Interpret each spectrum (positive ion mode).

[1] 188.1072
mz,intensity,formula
188.1070,999,precursor
146.0602,471,C9H8NO+ (C3H6 lost)
118.0655,138,C8H8N+ (C4H6O lost)
186.0918,126,
144.0811,98,C10H10N+ (C2H4O lost)
167.0551,49,
170.0598,42,
160.0753,38,C10H10NO+ (C2H4 lost)
145.0650,32,C10H9O+ (C2H5N lost)
170.0966,25,C12H12N+ (H2O lost)
107.0494,22,C7H7O+ (C5H7N lost)
143.0735,19,
121.0653,15,
117.0703,13,
142.0652,12,
86.0604,10,
84.0452,10,
175.8057,9,
132.0813,9,
173.0843,9,
133.0061,9,
Result: Composition C12H14NO+; not identified further. Confidence 0.99. Retention time: 1.0 min.

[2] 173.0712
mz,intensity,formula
173.0710,999,precursor
156.0683,196,C10H8N2+•
133.0524,151,C8H7NO+•
155.0604,142,C10H7N2+ (H2O lost)
129.0574,54,C9H7N+•
95.0609,43,
149.9405,29,
91.0547,27,C7H7+ (C3H2N2O lost)
161.0471,25,
113.0349,23,
93.0577,15,
90.9037,15,
105.0578,15,
86.0967,12,
145.0764,10,C9H9N2+ (CO lost)
131.9301,10,
Result: C10H9N2O+; most likely C10H8N2O as [M+H]+. No structure assigned. Confidence 0.86. Retention time: 1.0 min.
Ranked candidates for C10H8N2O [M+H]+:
  4-quinolylaldoxime, ON=Cc1ccnc2ccccc12 18%
  1-oxido-2-phenylpyrazin-1-ium, [O-][n+]1ccncc1-c1ccccc1 18%
  1-oxido-3-phenylpyrazin-1-ium, [O-][n+]1ccnc(-c2ccccc2)c1 3%
  other 61%

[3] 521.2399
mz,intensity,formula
261.1236,999,C14H17N2O3+
70.0658,515,C4H8N+
136.0759,356,C8H10NO+
107.0497,158,C7H7O+
155.0817,103,C7H11N2O2+
233.1280,66,C13H17N2O2+
147.0442,38,
154.0737,34,
222.1925,21,
98.0602,16,
188.1077,16,
113.0708,10,
Result: Composition C28H33N4O6+; not identified further. Confidence 1.00. Retention time: 1.1 min.

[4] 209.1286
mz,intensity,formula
209.1285,999,precursor
153.1387,881,C9H17N2+ (C2O2 lost)
181.1336,338,C10H17N2O+ (CO lost)
124.1123,282,C8H14N+ (C3H3NO2 lost)
125.0712,104,C6H9N2O+ (C5H8O lost)
114.0552,100,C5H8NO2+ (C6H9N lost)
152.0581,99,C7H8N2O2+•
111.0920,73,C6H11N2+ (C5H6O2 lost)
126.1280,71,C8H16N+ (C3HNO2 lost)
163.1231,56,C10H15N2+ (CH2O2 lost)
68.0502,46,C4H6N+
70.0658,45,C4H8N+
69.0705,34,
113.0712,31,
84.0814,31,
96.0449,30,
97.0653,19,
153.0663,16,
165.1383,14,
136.1120,13,
98.0606,12,
124.0395,12,
Result: Composition C11H17N2O2+; not identified further. Confidence 0.94. Retention time: 1.1 min.

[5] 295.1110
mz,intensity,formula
231.1129,999,C13H15N2O2+ (CH4OS lost)
247.1078,150,C13H15N2O3+ (CH4S lost)
203.1178,118,C12H15N2O+ (C2H4O2S lost)
175.0867,114,C10H11N2O+
91.0548,103,C7H7+
186.0915,59,C12H12NO+
130.0653,47,C9H8N+
136.0760,46,C8H10NO+
84.0450,38,
203.0837,27,
107.0495,26,
120.0813,23,
278.1045,21,
219.1115,20,
146.0602,20,
85.0401,19,
202.0858,16,
184.0759,16,
141.0657,16,
131.0492,15,
147.0916,15,
253.0297,15,
Result: C14H19N2O3S+; most likely C14H18N2O3S as [M+H]+. No structure assigned. Class: Carboxylic acids and derivatives. Confidence 0.95. Retention time: 1.2 min.

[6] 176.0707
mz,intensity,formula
130.0653,999,C9H8N+ (CH2O2 lost)
176.0705,970,precursor
158.0602,654,C10H8NO+ (H2O lost)
148.0755,161,C9H10NO+ (CO lost)
118.0654,47,C8H8N+ (C2H2O2 lost)
148.1120,44,
91.0545,42,C7H7+ (C3H3NO2 lost)
132.0439,36,
120.0810,31,
125.0032,24,
152.9388,24,
148.0976,21,
131.0496,16,
113.0344,14,
92.9012,14,
106.0650,13,
117.1145,12,
54.9126,12,
Result: C10H10NO2+; most likely C10H9NO2 as [M+H]+. No structure assigned. Confidence 0.94. Retention time: 1.2 min.

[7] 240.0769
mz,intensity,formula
136.0506,999,C6H6N3O+
120.0559,631,C6H6N3+
240.0770,416,precursor
164.0455,292,C7H6N3O2+ (C6H4 lost)
171.0558,82,C10H7N2O+ (C3H3NO lost)
195.1127,82,
181.0965,35,
162.0654,30,
167.1182,27,
212.0817,23,
169.0751,21,
222.1006,20,
185.0708,19,
158.1536,19,
234.9925,14,
Result: C13H10N3O2+; most likely C13H9N3O2 as [M+H]+. No structure assigned. Confidence 0.98. Retention time: 1.2 min.

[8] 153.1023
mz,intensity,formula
153.1023,999,precursor
125.0710,82,C6H9N2O+ (C2H4 lost)
125.1074,69,C7H13N2+ (CO lost)
97.0764,64,C5H9N2+ (C3H4O lost)
135.0917,61,C8H11N2+ (H2O lost)
124.1127,32,
111.9687,30,
70.0658,29,C4H8N+ (C4H5NO lost)
82.0657,27,C5H8N+ (C3H5NO lost)
84.0812,27,C5H10N+ (C3H3NO lost)
111.0924,22,C6H11N2+ (C2H2O lost)
138.0789,21,C7H10N2O+•
70.9424,21,
129.9791,20,
111.0555,18,C5H7N2O+ (C3H6 lost)
126.1276,16,
85.0765,16,C4H9N2+ (C4H4O lost)
135.0556,15,
107.0493,13,C7H7O+ (CH6N2 lost)
68.0501,11,C4H6N+ (C4H7NO lost)
123.0914,11,C7H11N2+ (CH2O lost)
110.0840,11,
Result: Composition C8H13N2O+; not identified further. Confidence 0.99. Retention time: 1.2 min.

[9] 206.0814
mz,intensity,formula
133.0649,999,C9H9O+ (C2H3NO2 lost)
161.0598,473,C10H9O2+ (CH3NO lost)
206.0799,324,precursor
189.0547,318,C11H9O3+ (NH3 lost)
188.0709,127,C11H10NO2+ (H2O lost)
160.0756,109,C10H10NO+ (CH2O2 lost)
145.0650,94,C10H9O+ (CH3NO2 lost)
107.0495,70,C7H7O+ (C4H5NO2 lost)
170.0598,54,C11H8NO+ (2 H2O lost)
105.0702,48,C8H9+
122.0601,32,
117.0699,20,
163.0748,19,
178.0493,19,
135.0915,19,
55.0184,18,
116.0528,17,
121.0646,16,
132.0807,13,
115.0542,12,
136.0754,11,
Result: Composition C11H12NO3+; not identified further. Confidence 1.00. Retention time: 1.2 min.

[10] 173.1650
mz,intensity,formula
86.0970,999,C5H12N+ (C4H9NO lost)
149.9406,266,
90.9038,130,
60.0815,94,C3H10N+
131.9301,84,
173.1648,36,precursor
167.9510,32,
93.0577,20,
108.9143,17,
95.0608,17,
105.0705,14,
Result: C9H21N2O+; most likely C9H20N2O as [M+H]+. No structure assigned. Confidence 0.97. Retention time: 1.2 min.

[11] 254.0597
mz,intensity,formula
156.0115,999,C6H6NO2S+ (C4H6N2O lost)
108.0448,489,C6H6NO+
122.0841,244,C7H10N2+•
93.0578,212,C6H7N+•
85.0291,203,C4H5O2+
99.0557,193,C4H7N2O+
92.0501,174,C6H6N+
145.0496,137,
147.0794,117,C8H9N3+•
226.1334,106,
236.0814,104,
160.0874,103,C9H10N3+ (CH2O3S lost)
188.0819,100,C10H10N3O+ (H2O2S lost)
68.0501,95,C4H6N+
163.0604,93,
195.0762,86,C9H11N2O3+ (CHNS lost)
167.0816,61,C8H11N2O2+ (C2HNOS lost)
181.0603,59,C8H9N2O3+ (C2H3NS lost)
70.0656,59,C4H8N+
153.0658,54,C7H9N2O2+
237.1235,53,
150.0551,47,C8H8NO2+
Result: C10H12N3O3S+; most likely C10H11N3O3S as [M+H]+. No structure assigned. Class: Benzene and substituted derivatives. Confidence 1.00. Retention time: 1.2 min.

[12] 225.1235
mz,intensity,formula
84.0813,999,C5H10N+
86.0605,928,C4H8NO+
225.1236,378,precursor
197.1284,285,C10H17N2O2+ (CO lost)
155.0815,72,C7H11N2O2+ (C4H6O lost)
183.0765,45,C8H11N2O3+ (C3H6 lost)
113.0712,40,C5H9N2O+
114.0553,40,
141.0660,36,
207.1129,33,
67.0549,31,
86.0969,30,
57.0706,23,
179.1179,19,
139.0868,17,
169.1335,16,
84.0453,15,
165.0660,13,
96.0813,11,
129.0660,10,
Result: C11H17N2O3+; most likely C11H16N2O3 as [M+H]+. No structure assigned. Class: Carboxylic acids and derivatives. Confidence 0.86. Retention time: 1.3 min.

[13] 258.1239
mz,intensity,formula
258.1236,999,precursor
120.0810,844,C8H10N+
230.1289,591,C13H16N3O+ (CO lost)
186.0914,196,C12H12NO+ (C2H4N2O lost)
241.0971,168,C14H13N2O2+ (NH3 lost)
213.1024,164,C13H13N2O+ (CH3NO lost)
84.0450,145,C4H6NO+
187.0867,129,C11H11N2O+ (C3H5NO lost)
160.0758,98,C10H10NO+ (C4H6N2O lost)
111.0556,87,C5H7N2O+
147.0918,79,C9H11N2+
91.0546,59,C7H7+
175.0867,54,C10H11N2O+ (C4H5NO lost)
167.0691,52,
83.0610,46,C4H7N2+
171.0921,33,
130.0650,26,
158.0601,25,
118.0655,23,
119.0733,20,
214.0878,19,
185.1086,18,
Result: Composition C14H16N3O2+; not identified further. Confidence 0.99. Retention time: 1.3 min.

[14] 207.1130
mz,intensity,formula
165.0660,999,C8H9N2O2+ (C3H6 lost)
207.1129,596,precursor
179.1180,439,C10H15N2O+ (CO lost)
137.0711,80,C7H9N2O+ (C4H6O lost)
151.0505,74,C7H7N2O2+ (C4H8 lost)
134.0685,41,
134.0966,32,
164.0949,31,
68.0502,27,
151.1230,22,
162.0636,22,
190.0583,19,
70.0658,17,
161.1080,16,
82.0659,16,
105.0340,16,
98.0606,15,
86.0970,14,
94.0294,14,
133.0648,12,
97.0525,12,
124.0393,11,
Result: Composition C11H15N2O2+; not identified further. Confidence 0.99. Retention time: 1.3 min.

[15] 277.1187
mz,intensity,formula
120.0810,999,C8H10N+
277.1174,617,precursor
259.1075,496,C14H15N2O3+ (H2O lost)
231.1130,324,C13H15N2O2+ (CH2O2 lost)
70.0658,316,C4H8N+
123.0442,307,C7H7O2+
152.0704,300,C8H10NO2+
241.0970,282,C14H13N2O2+ (2 H2O lost)
84.0451,223,C4H6NO+
199.0867,201,C12H11N2O+ (C2H6O3 lost)
213.1024,142,C13H13N2O+ (CH2O2 + H2O lost)
186.0915,126,C12H12NO+ (C2H5NO3 lost)
86.0972,105,C5H12N+
155.0819,95,C7H11N2O2+
249.1259,87,
56.0503,73,C3H6N+
203.1190,60,C12H15N2O+ (C2H2O3 lost)
197.1289,57,
139.0861,54,C7H11N2O+
185.0713,46,C11H9N2O+ (C3H8O3 lost)
167.0813,46,C8H11N2O2+
135.0446,46,C8H7O2+
Result: C14H17N2O4+; most likely C14H16N2O4 as [M+H]+. No structure assigned. Confidence 0.81. Retention time: 1.3 min.

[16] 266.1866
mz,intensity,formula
221.1649,999,C13H21N2O+ (CH3NO lost)
178.1227,273,C11H16NO+ (C3H8N2O lost)
108.0811,135,C7H10N+
136.0758,117,C8H10NO+
266.1859,91,precursor
249.1597,80,C14H21N2O2+ (NH3 lost)
86.0969,54,C5H12N+
223.1439,53,C12H19N2O2+ (C2H5N lost)
193.1701,50,C12H21N2+ (C2H3NO2 lost)
206.1174,25,
110.0603,20,
153.1025,20,
107.0495,19,
163.0753,18,
165.1016,17,
220.1337,13,
74.0968,13,
203.1542,11,
126.0912,11,
Result: Ion formula probably C14H24N3O2+. Confidence 0.82. Retention time: 1.3 min.

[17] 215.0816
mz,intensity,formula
113.0349,999,C4H5N2O2+
187.1231,521,
95.0245,232,C4H3N2O+
121.0399,144,C6H5N2O+ (C6H6O lost)
215.0824,131,precursor
197.1075,106,
113.0711,46,
170.0964,42,
160.1120,32,
68.0502,24,
187.0872,21,
130.0653,17,
120.0811,16,
57.0707,15,
173.0705,12,
70.0659,11,
Result: C12H11N2O2+; most likely C12H10N2O2 as [M+H]+. No structure assigned. Confidence 0.91. Retention time: 1.3 min.
Ranked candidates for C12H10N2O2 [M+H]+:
  O=C(C=Cc1ccc(O)cc1)c1cnc[nH]1 (in silico) 16%
  other 84%

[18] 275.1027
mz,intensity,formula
134.0601,999,C8H8NO+
275.1024,214,precursor
162.0549,172,C9H8NO2+
153.0659,84,C7H9N2O2+
86.0606,74,C4H8NO+
136.0757,53,C8H10NO+
107.0497,27,
247.1073,26,
257.0897,24,
69.0342,22,
113.0713,22,
188.0709,21,
106.0655,20,
130.0501,20,
114.0551,19,
146.0601,17,
120.0811,15,
118.0654,14,
125.0712,14,
180.0659,12,
229.0960,12,
68.0502,11,
Result: C14H15N2O4+; most likely C14H14N2O4 as [M+H]+. No structure assigned. Confidence 0.89. Retention time: 1.3 min.
Ranked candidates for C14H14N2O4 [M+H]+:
  O=C1NC(=Cc2ccc(O)cc2)C(=O)N2CC(O)CC12 (in silico) 16%
  O=C1NC(=Cc2ccc(O)cc2)C(=O)N2CCC(O)C12 (in silico) 3%
  other 81%

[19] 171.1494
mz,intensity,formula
89.0715,999,C3H9N2O+ (C6H10 lost)
72.0451,901,C3H6NO+ (C6H13N lost)
171.1493,877,precursor
86.0970,502,C5H12N+ (C4H7NO lost)
72.0814,448,C4H10N+ (C5H9NO lost)
83.0862,270,C6H11+ (C3H8N2O lost)
126.0917,268,C7H12NO+ (C2H7N lost)
69.0706,201,C5H9+
98.0970,200,C6H12N+ (C3H7NO lost)
97.0652,139,C6H9O+ (C3H10N2 lost)
114.0916,137,C6H12NO+ (C3H7N lost)
55.0550,124,C4H7+
147.9452,71,
143.1184,53,C7H15N2O+ (C2H4 lost)
75.0560,48,C2H7N2O+ (C7H12 lost)
70.0657,44,C4H8N+
84.0815,42,C5H10N+ (C4H9NO lost)
148.9780,41,
100.0762,33,
87.0556,31,
85.0846,28,
129.9339,27,
Result: C9H19N2O+; most likely C9H18N2O as [M+H]+. No structure assigned. Confidence 0.92. Retention time: 1.3 min.
Ranked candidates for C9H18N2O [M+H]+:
  3-Cyclohexyl-1,1-dimethylurea, CN(C)C(=O)NC1CCCCC1 23%
  other 77%

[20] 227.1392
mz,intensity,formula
86.0970,999,C5H12N+
227.1391,331,precursor
181.1336,320,C10H17N2O+ (CH2O2 lost)
114.0553,172,C5H8NO2+
68.0501,148,C4H6N+
70.0658,132,C4H8N+
153.1387,100,C9H17N2+ (C2H2O3 lost)
86.0606,51,C4H8NO+
113.0713,43,C5H9N2O+
96.0449,25,
69.0705,23,
57.0706,20,
209.1286,20,
114.0916,19,
182.0802,18,
84.0449,15,
69.0342,14,
182.1165,12,
100.1125,12,
154.1226,10,
Result: C11H19N2O3+; most likely C11H18N2O3 as [M+H]+. No structure assigned. Confidence 0.93. Retention time: 1.3 min.
Ranked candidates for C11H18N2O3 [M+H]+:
  CC(C)CC1NC(=O)C2C(O)CCN2C1=O 7%
  CCC(C)C1NC(=O)C2C(O)CCN2C1=O 6%
  CC(C)CC1N=C(O)C2CCC(O)N2C1=O 5%
  Staphyloamide A, CCC(C)C1NC(=O)C2(O)CCCN2C1=O 4%
  other 78%

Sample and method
Organism or sample type: Bacillus subtilis
Treatment: sulfadimethoxine
Data set: ChemProp2-Xenobiotic Metabolism
MassIVE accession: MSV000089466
